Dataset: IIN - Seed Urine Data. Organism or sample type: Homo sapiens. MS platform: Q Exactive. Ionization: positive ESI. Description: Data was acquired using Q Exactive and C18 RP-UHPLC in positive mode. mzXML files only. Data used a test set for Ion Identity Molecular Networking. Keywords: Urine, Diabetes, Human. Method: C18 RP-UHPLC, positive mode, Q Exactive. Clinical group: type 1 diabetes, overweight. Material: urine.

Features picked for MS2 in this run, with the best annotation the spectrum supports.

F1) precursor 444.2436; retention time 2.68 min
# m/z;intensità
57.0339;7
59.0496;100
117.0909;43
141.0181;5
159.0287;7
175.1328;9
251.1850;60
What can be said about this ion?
C18H38NO11+; most likely C18H34O11 as [M+NH4]+. No structure assigned. Class: Organooxygen compounds.
Peaks: 251.1850 C12H27O5+ | 175.1328 C9H19O3+ | 159.0287 C6H7O5+ | 141.0181 C6H5O4+ | 117.0909 C6H13O2+ | 59.0496 C3H7O+ | 57.0339 C3H5O+

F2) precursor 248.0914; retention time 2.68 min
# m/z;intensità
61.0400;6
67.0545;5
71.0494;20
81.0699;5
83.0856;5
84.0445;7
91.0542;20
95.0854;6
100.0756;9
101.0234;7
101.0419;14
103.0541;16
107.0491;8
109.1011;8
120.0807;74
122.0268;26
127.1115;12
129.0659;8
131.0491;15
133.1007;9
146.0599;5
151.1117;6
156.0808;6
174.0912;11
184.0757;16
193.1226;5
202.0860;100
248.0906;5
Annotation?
The ion is C13H14NO4+.
Peaks: 248.0906 C13H14NO4+ precursor | 202.0860 C12H12NO2+ loss of CH2O2 | 184.0757 C12H10NO+ loss of CH2O2 + H2O | 174.0912 C11H12NO+ loss of C2H2O3 | 156.0808 C11H10N+ loss of C2H4O4 | 146.0599 C9H8NO+ | 133.1007 C10H13+ | 131.0491 C9H7O+ | 120.0807 C8H10N+ | 107.0491 C7H7O+ | 103.0541 C8H7+ | 101.0234 C4H5O3+ | 100.0756 C5H10NO+ | 95.0854 C7H11+ | 91.0542 C7H7+ | 84.0445 C4H6NO+ | 81.0699 C6H9+ | 71.0494 C4H7O+ | 67.0545 C5H7+
Ranked candidates: N-succinyl-phenylalanine, O=C(O)CCC(=O)NC(Cc1ccccc1)C(=O)O as [M+H-H2O]+: 9% | O=CC=CC(=O)NC(Cc1ccccc1)C(=O)O as [M+H]+ (in silico): 7% | 2-(2,5-dihydroxypyrrol-1-yl)-3-phenylpropanoic acid, O=C(O)C(Cc1ccccc1)n1c(O)ccc1O as [M+H]+: 3% | not listed: 81%

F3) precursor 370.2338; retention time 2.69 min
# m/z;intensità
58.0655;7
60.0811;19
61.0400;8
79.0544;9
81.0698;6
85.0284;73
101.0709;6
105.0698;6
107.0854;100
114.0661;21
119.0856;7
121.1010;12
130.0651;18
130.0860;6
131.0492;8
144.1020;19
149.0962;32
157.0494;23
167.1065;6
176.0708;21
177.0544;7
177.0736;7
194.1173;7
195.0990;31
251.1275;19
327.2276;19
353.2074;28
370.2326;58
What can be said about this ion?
Formula C18H31N3O5 ([M+H]+), rings plus double bonds: 5. No structure assigned.
Peaks: 370.2326 C18H32N3O5+ precursor | 353.2074 C18H29N2O5+ loss of NH3 | 327.2276 C17H31N2O4+ loss of HNCO | 251.1275 C14H19O4+ | 194.1173 C11H16NO2+ | 177.0544 C10H9O3+ | 176.0708 C10H10NO2+ | 167.1065 C10H15O2+ | 157.0494 C7H9O4+ | 149.0962 C10H13O+ | 144.1020 C7H14NO2+ | 131.0492 C9H7O+ | 130.0860 C6H12NO2+ | 130.0651 C9H8N+ | 121.1010 C9H13+ | 119.0856 C9H11+ | 114.0661 C4H8N3O+ | 107.0854 C8H11+ | 105.0698 C8H9+ | 101.0709 C4H9N2O+ | 85.0284 C4H5O2+ | 81.0698 C6H9+ | 79.0544 C6H7+ | 60.0811 C3H10N+ | 58.0655 C3H8N+

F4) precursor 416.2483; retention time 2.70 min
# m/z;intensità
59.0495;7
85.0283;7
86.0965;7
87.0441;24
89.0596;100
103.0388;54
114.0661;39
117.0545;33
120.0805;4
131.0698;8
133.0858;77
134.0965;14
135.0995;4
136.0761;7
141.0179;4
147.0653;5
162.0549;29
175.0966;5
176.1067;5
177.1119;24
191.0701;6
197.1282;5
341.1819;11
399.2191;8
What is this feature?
The ion is C17H38NO10+.
Peaks: 341.1819 C14H29O9+ loss of C3H9NO | 191.0701 C11H11O3+ | 177.1119 C8H17O4+ | 176.1067 C11H14NO+ | 175.0966 C8H15O4+ | 162.0549 C9H8NO2+ | 147.0653 C6H11O4+ | 141.0179 C6H5O4+ | 133.0858 C6H13O3+ | 131.0698 C6H11O3+ | 117.0545 C5H9O3+ | 103.0388 C4H7O3+ | 89.0596 C4H9O2+ | 87.0441 C4H7O2+ | 85.0283 C4H5O2+ | 59.0495 C3H7O+

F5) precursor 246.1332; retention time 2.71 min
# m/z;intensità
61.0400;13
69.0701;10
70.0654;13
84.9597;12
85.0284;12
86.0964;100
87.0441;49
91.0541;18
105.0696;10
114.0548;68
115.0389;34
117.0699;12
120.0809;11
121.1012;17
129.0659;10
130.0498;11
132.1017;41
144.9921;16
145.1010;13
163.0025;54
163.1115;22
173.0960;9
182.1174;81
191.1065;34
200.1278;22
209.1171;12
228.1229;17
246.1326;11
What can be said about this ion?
C11H20NO5+; most likely C11H19NO5 as [M+H]+. No structure assigned.
Peaks: 246.1326 C11H20NO5+ precursor | 228.1229 C11H18NO4+ loss of H2O | 200.1278 C10H18NO3+ loss of CH2O2 | 182.1174 C10H16NO2+ loss of CH2O2 + H2O | 132.1017 C6H14NO2+ | 130.0498 C5H8NO3+ | 121.1012 C9H13+ | 120.0809 C8H10N+ | 117.0699 C9H9+ | 115.0389 C5H7O3+ | 114.0548 C5H8NO2+ | 105.0696 C8H9+ | 91.0541 C7H7+ | 87.0441 C4H7O2+ | 86.0964 C5H12N+ | 85.0284 C4H5O2+ | 70.0654 C4H8N+ | 69.0701 C5H9+
Ranked candidates for C11H19NO5 [M+H]+: 2-(4-carboxybutanoylamino)-3-methylpentanoic acid, CCC(C)C(NC(=O)CCCC(=O)O)C(=O)O: 16% | not listed: 84%

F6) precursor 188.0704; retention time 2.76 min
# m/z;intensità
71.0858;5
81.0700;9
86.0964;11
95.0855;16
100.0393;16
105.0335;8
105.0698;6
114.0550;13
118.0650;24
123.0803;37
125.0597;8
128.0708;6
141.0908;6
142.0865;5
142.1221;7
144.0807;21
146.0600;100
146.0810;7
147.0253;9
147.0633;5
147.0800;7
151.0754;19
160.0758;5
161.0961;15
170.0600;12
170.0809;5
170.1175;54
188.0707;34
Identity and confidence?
The ion is C11H10NO2+.
Peaks: 188.0707 C11H10NO2+ precursor | 170.0600 C11H8NO+ loss of H2O | 160.0758 C10H10NO+ loss of CO | 146.0600 C9H8NO+ loss of C2H2O | 144.0807 C10H10N+ loss of CO2 | 118.0650 C8H8N+ loss of C3H2O2 | 105.0698 C8H9+ loss of C3HNO2 | 105.0335 C7H5O+ loss of C4H5NO | 100.0393 C4H6NO2+ loss of C7H4

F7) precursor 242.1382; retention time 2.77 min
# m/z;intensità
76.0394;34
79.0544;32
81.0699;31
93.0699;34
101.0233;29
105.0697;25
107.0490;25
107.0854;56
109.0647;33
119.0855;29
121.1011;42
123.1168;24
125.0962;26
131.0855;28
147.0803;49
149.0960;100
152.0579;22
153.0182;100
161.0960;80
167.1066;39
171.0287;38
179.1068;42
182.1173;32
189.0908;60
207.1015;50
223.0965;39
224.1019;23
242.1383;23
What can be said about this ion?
The ion is C12H20NO4+.
Peaks: 242.1383 C12H20NO4+ precursor | 207.1015 C12H15O3+ loss of H2O + NH3 | 189.0908 C12H13O2+ loss of 2 H2O + NH3 | 182.1173 C10H16NO2+ loss of C2H4O2 | 179.1068 C11H15O2+ loss of CH5NO2 | 167.1066 C10H15O2+ loss of C2H5NO2 | 161.0960 C11H13O+ loss of CH7NO3 | 149.0960 C10H13O+ loss of C2H7NO3 | 147.0803 C10H11O+ loss of C2H9NO3 | 131.0855 C10H11+ | 125.0962 C8H13O+ | 123.1168 C9H15+ | 121.1011 C9H13+ | 119.0855 C9H11+ | 109.0647 C7H9O+ | 107.0854 C8H11+ | 107.0490 C7H7O+ | 105.0697 C8H9+ | 101.0233 C4H5O3+ | 93.0699 C7H9+ | 81.0699 C6H9+ | 79.0544 C6H7+

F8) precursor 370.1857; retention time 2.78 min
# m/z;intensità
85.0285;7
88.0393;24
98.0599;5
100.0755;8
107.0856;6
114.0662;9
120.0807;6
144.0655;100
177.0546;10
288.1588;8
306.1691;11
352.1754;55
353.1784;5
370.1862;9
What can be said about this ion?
C18H28NO7+; most likely C18H27NO7 as [M+H]+. No structure assigned.
Peaks: 370.1862 C18H28NO7+ precursor | 352.1754 C18H26NO6+ loss of H2O | 306.1691 C17H24NO4+ loss of CH2O2 + H2O | 288.1588 C17H22NO3+ loss of CH6O4 | 177.0546 C10H9O3+ | 144.0655 C6H10NO3+ | 120.0807 C8H10N+ | 107.0856 C8H11+ | 100.0755 C5H10NO+ | 98.0599 C5H8NO+ | 88.0393 C3H6NO2+ | 85.0285 C4H5O2+

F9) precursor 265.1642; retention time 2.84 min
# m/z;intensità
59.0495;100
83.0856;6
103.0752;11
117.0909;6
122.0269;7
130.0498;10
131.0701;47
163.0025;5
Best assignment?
C12H25O6+; most likely C12H24O6 as [M+H]+. No structure assigned.
Peaks: 131.0701 C6H11O3+ | 117.0909 C6H13O2+ | 103.0752 C5H11O2+ | 83.0856 C6H11+ | 59.0495 C3H7O+
Ranked candidates for C12H24O6 [M+H]+: 2-[2-(2-hydroxypropoxy)propoxy]propyl 2-hydroxypropanoate, CC(O)COC(C)COC(C)COC(=O)C(C)O: 9% | CC(O)COC(C)COC(C)COC(C)C(=O)O (in silico): 9% | not listed: 82%

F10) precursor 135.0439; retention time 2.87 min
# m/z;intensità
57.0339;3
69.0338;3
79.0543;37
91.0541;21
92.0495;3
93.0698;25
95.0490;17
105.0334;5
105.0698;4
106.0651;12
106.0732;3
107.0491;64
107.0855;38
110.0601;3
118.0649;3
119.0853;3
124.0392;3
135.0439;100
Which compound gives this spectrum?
The ion is C8H7O2+. Possibly formed in the source.
Peaks: 135.0439 C8H7O2+ precursor | 107.0491 C7H7O+ loss of CO | 105.0334 C7H5O+ loss of CH2O | 91.0541 C7H7+ loss of CO2 | 79.0543 C6H7+ loss of C2O2 | 69.0338 C4H5O+ loss of C4H2O

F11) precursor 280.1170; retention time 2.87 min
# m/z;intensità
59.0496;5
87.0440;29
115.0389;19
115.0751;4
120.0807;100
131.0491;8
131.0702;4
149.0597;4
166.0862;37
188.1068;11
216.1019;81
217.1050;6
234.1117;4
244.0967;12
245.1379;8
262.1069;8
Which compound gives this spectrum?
C14H18NO5+; most likely C14H17NO5 as [M+H]+. No structure assigned. Class: Carboxylic acids and derivatives.
Peaks: 262.1069 C14H16NO4+ loss of H2O | 244.0967 C14H14NO3+ loss of 2 H2O | 234.1117 C13H16NO3+ loss of CH2O2 | 216.1019 C13H14NO2+ loss of CH2O2 + H2O | 188.1068 C12H14NO+ loss of C2H4O4 | 166.0862 C9H12NO2+ | 149.0597 C9H9O2+ | 131.0702 C6H11O3+ | 131.0491 C9H7O+ | 120.0807 C8H10N+ | 115.0751 C6H11O2+ | 115.0389 C5H7O3+ | 87.0440 C4H7O2+ | 59.0496 C3H7O+
Ranked candidates for C14H17NO5 [M+H]+: 5-[[(1S)-1-carboxy-2-phenylethyl]amino]-5-oxopentanoic acid, O=C(O)CCCC(=O)NC(Cc1ccccc1)C(=O)O: 14% | CC(CC(=O)NC(Cc1ccccc1)C(=O)O)C(=O)O (in silico): 4% | CC(CC(=O)O)C(=O)NC(Cc1ccccc1)C(=O)O (in silico): 4% | not listed: 78%

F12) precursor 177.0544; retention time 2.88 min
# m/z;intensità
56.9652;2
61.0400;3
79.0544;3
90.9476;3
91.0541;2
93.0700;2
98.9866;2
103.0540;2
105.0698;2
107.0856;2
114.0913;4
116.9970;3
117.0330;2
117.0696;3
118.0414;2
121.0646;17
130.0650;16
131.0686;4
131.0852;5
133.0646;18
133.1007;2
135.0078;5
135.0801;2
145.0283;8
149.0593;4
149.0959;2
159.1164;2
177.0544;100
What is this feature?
C10H9O3+; most likely C10H8O3 as [M+H]+. No structure assigned.
Peaks: 177.0544 C10H9O3+ precursor | 149.0593 C9H9O2+ loss of CO | 145.0283 C9H5O2+ loss of CH4O | 133.0646 C9H9O+ loss of CO2 | 121.0646 C8H9O+ loss of C2O2 | 118.0414 C8H6O+• | 117.0330 C8H5O+ loss of C2H4O2 | 105.0698 C8H9+ loss of C2O3 | 103.0540 C8H7+ loss of C2H2O3 | 93.0700 C7H9+ loss of C3O3 | 91.0541 C7H7+ loss of C3H2O3 | 79.0544 C6H7+ loss of C4H2O3

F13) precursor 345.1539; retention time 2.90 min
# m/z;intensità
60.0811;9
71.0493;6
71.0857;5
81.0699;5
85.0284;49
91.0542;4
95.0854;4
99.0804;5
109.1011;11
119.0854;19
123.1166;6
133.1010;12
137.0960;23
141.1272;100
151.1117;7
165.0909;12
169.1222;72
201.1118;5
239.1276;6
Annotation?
The ion is C16H25O8+.
Peaks: 239.1276 C13H19O4+ | 201.1118 C10H17O4+ | 169.1222 C10H17O2+ | 165.0909 C10H13O2+ | 151.1117 C10H15O+ | 141.1272 C9H17O+ | 137.0960 C9H13O+ | 133.1010 C10H13+ | 123.1166 C9H15+ | 119.0854 C9H11+ | 109.1011 C8H13+ | 99.0804 C6H11O+ | 95.0854 C7H11+ | 91.0542 C7H7+ | 85.0284 C4H5O2+ | 81.0699 C6H9+ | 71.0857 C5H11+ | 71.0493 C4H7O+

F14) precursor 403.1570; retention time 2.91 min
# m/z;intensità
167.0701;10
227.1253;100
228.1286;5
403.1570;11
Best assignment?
C16H28NaO10+; most likely C16H28O10 as [M+Na]+. No structure assigned.
Peaks: 403.1570 C16H28NaO10+ precursor | 227.1253 C10H20NaO4+ | 167.0701 C9H11O3+

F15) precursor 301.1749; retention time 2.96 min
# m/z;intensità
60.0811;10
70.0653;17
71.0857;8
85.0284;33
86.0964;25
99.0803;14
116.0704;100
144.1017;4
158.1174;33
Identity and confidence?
C14H25N2O5+; most likely C14H24N2O5 as [M+H]+. No structure assigned. Class: Carboxylic acids and derivatives.
Peaks: 158.1174 C8H16NO2+ | 144.1017 C7H14NO2+ | 116.0704 C5H10NO2+ | 99.0803 C6H11O+ | 86.0964 C5H12N+ | 85.0284 C4H5O2+ | 71.0857 C5H11+ | 70.0653 C4H8N+ | 60.0811 C3H10N+
Ranked candidates for C14H24N2O5 [M+H]+: CCC(C)C(NC(=O)C(C)O)C(=O)N1CCCC1C(=O)O (in silico): 14% | not listed: 86%

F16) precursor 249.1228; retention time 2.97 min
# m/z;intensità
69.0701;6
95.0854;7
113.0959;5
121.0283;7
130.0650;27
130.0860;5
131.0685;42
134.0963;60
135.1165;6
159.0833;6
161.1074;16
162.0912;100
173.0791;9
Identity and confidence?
The ion is C13H17N2O3+.
Peaks: 162.0912 C10H12NO+ loss of C3H5NO2 | 161.1074 C10H13N2+ loss of C3H4O3 | 135.1165 C10H15+ | 134.0963 C9H12N+ | 130.0860 C6H12NO2+ | 130.0650 C9H8N+ | 121.0283 C7H5O2+ | 113.0959 C7H13O+ | 95.0854 C7H11+ | 69.0701 C5H9+

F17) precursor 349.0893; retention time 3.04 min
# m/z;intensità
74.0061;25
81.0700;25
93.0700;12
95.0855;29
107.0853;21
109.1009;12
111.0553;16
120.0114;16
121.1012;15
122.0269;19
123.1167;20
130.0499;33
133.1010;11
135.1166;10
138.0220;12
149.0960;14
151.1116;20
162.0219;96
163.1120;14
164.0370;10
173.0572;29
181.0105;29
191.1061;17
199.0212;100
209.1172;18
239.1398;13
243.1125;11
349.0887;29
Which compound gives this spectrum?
C15H18NaO8+; most likely C15H18O8 as [M+Na]+. No structure assigned. Class: Organooxygen compounds.
Peaks: 349.0887 C15H18NaO8+ precursor | 209.1172 C12H17O3+ | 199.0212 C6H8NaO6+ | 191.1061 C12H15O2+ | 181.0105 C6H6NaO5+ | 173.0572 C9H10NaO2+ | 163.1120 C11H15O+ | 151.1116 C10H15O+ | 149.0960 C10H13O+ | 135.1166 C10H15+ | 133.1010 C10H13+ | 123.1167 C9H15+ | 121.1012 C9H13+ | 109.1009 C8H13+ | 107.0853 C8H11+ | 95.0855 C7H11+ | 93.0700 C7H9+ | 81.0700 C6H9+

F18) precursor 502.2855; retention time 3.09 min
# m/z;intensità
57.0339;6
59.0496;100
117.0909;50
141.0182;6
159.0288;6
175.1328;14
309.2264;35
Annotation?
C21H44NO12+; most likely C21H40O12 as [M+NH4]+. No structure assigned. Class: Organooxygen compounds.
Peaks: 309.2264 C15H33O6+ | 175.1328 C9H19O3+ | 159.0288 C6H7O5+ | 141.0182 C6H5O4+ | 117.0909 C6H13O2+ | 59.0496 C3H7O+ | 57.0339 C3H5O+

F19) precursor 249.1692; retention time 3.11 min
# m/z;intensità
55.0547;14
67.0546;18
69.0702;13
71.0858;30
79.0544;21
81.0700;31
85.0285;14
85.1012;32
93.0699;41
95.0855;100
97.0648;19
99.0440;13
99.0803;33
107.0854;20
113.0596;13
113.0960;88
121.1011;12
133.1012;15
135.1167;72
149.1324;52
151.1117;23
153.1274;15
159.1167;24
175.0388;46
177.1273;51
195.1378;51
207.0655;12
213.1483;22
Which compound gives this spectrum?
C12H25O5+; most likely C12H24O5 as [M+H]+. No structure assigned.
Peaks: 213.1483 C12H21O3+ loss of 2 H2O | 195.1378 C12H19O2+ loss of 3 H2O | 177.1273 C12H17O+ loss of H8O4 | 159.1167 C12H15+ loss of H10O5 | 153.1274 C10H17O+ loss of C2H8O4 | 151.1117 C10H15O+ loss of C2H10O4 | 149.1324 C11H17+ | 135.1167 C10H15+ | 133.1012 C10H13+ | 121.1011 C9H13+ | 113.0960 C7H13O+ | 113.0596 C6H9O2+ | 107.0854 C8H11+ | 99.0803 C6H11O+ | 99.0440 C5H7O2+ | 97.0648 C6H9O+ | 95.0855 C7H11+ | 93.0699 C7H9+ | 85.1012 C6H13+ | 85.0285 C4H5O2+ | 81.0700 C6H9+ | 79.0544 C6H7+ | 71.0858 C5H11+ | 69.0702 C5H9+ | 67.0546 C5H7+ | 55.0547 C4H7+

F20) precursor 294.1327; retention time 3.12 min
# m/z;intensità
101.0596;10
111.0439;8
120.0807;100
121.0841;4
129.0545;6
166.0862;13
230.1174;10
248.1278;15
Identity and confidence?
C15H20NO5+; most likely C15H19NO5 as [M+H]+. No structure assigned. Class: Carboxylic acids and derivatives.
Peaks: 248.1278 C14H18NO3+ loss of CH2O2 | 230.1174 C14H16NO2+ loss of CH2O2 + H2O | 166.0862 C9H12NO2+ | 129.0545 C6H9O3+ | 120.0807 C8H10N+ | 111.0439 C6H7O2+ | 101.0596 C5H9O2+
Ranked candidates for C15H19NO5 [M+H]+: 6-[(1-carboxy-2-phenylethyl)amino]-6-oxohexanoic acid, O=C(O)CCCCC(=O)NC(Cc1ccccc1)C(=O)O (in silico): 22% | not listed: 78%

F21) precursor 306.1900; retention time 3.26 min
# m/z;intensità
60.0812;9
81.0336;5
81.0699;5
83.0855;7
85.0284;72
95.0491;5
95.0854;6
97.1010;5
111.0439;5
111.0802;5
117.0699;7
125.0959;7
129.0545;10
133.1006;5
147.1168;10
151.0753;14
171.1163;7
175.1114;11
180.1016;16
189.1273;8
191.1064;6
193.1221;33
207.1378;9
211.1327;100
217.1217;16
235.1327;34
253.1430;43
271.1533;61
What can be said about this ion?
CAR 7:0;O2, C14H27NO6, [M+H]+; acylcarnitine by its class-specific fragments.
Peaks: 271.1533 C14H23O5+ loss of H2O + NH3 | 253.1430 C14H21O4+ loss of 2 H2O + NH3 | 235.1327 C14H19O3+ loss of H9NO3 | 217.1217 C14H17O2+ loss of H11NO4 | 211.1327 C12H19O3+ loss of C2H9NO3 | 207.1378 C13H19O2+ loss of CH9NO4 | 193.1221 C12H17O2+ | 191.1064 C12H15O2+ | 189.1273 C13H17O+ | 175.1114 C12H15O+ | 171.1163 C13H15+ | 151.0753 C9H11O2+ | 147.1168 C11H15+ | 133.1006 C10H13+ | 129.0545 C6H9O3+ | 125.0959 C8H13O+ | 117.0699 C9H9+ | 111.0802 C7H11O+ | 111.0439 C6H7O2+ | 97.1010 C7H13+ | 95.0854 C7H11+ | 95.0491 C6H7O+ | 85.0284 C4H5O2+ | 83.0855 C6H11+ | 81.0699 C6H9+ | 81.0336 C5H5O+ | 60.0812 C3H10N+

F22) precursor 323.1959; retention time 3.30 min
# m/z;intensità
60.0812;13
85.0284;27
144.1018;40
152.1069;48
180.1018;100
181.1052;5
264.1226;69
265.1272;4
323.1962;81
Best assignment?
The ion is C17H27N2O4+.
Peaks: 323.1962 C17H27N2O4+ precursor | 264.1226 C14H18NO4+ loss of C3H9N | 180.1018 C10H14NO2+ | 152.1069 C9H14NO+ | 144.1018 C7H14NO2+ | 85.0284 C4H5O2+ | 60.0812 C3H10N+
